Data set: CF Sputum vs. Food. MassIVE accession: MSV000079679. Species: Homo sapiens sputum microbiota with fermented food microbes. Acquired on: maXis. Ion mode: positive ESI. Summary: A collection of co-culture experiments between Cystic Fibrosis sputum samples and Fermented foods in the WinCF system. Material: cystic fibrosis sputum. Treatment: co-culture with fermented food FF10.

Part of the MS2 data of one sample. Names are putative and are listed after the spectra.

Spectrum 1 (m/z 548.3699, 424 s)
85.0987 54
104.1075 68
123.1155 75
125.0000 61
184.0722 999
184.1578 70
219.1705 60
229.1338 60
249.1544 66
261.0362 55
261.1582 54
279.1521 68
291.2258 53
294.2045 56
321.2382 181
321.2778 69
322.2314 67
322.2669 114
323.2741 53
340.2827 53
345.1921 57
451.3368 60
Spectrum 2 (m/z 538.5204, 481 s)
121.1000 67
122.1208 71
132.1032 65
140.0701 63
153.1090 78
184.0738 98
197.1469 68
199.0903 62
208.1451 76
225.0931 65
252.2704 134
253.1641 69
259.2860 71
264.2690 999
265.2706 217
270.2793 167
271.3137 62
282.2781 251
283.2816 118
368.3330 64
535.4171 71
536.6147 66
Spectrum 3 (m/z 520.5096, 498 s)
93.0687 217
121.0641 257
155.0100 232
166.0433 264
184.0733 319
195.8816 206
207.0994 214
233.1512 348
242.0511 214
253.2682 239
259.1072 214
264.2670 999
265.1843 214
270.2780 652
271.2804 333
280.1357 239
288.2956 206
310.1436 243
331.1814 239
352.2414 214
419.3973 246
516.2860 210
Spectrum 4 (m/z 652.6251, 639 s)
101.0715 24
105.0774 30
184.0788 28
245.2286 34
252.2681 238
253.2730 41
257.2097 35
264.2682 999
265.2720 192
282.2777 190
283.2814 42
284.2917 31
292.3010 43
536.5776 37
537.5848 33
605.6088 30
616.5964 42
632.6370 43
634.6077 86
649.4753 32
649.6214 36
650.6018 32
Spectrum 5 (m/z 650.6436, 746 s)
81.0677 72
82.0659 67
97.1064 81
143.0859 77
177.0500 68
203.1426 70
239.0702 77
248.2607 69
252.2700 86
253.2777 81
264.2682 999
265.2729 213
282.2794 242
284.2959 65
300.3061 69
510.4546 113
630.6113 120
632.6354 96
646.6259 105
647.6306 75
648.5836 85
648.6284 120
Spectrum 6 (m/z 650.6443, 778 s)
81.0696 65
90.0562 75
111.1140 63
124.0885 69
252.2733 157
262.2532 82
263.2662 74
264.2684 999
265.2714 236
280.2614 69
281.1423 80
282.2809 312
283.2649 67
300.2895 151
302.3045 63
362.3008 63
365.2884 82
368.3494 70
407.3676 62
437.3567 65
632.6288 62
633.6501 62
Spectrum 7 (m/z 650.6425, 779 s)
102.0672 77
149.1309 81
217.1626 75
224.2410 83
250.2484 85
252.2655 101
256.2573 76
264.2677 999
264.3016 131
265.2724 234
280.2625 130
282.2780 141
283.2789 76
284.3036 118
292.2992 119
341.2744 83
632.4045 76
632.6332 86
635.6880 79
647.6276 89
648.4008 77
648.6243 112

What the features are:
1 (548.3699): Level 3: LPC 20:2 | C28H54NO7P | [M+H]+.
2 (538.5204): Fragments are those of a ceramide. Mass fits Cer 18:1;O2/16:0, C34H67NO3, as [M+H]+.
3 (520.5096): ceramide; Cer 18:1;O2/16:0; C34H67NO3; [M+H-H2O]+.
4 (652.6251): C41H82NO4+; most likely C41H81NO4 as [M+H]+. No structure assigned. Class: Sphingolipids.
5 (650.6436): Level 3: Cer 18:1;O2/24:0 | C42H83NO3 | [M+H]+.
6 (650.6443): [M+H]+ of Cer 18:1;O2/24:0, C42H83NO3 (rule-based lipid annotation). Double-bond positions are not determined.
7 (650.6425): Level 3: Cer 18:1;O2/24:0 | C42H83NO3 | [M+H]+.
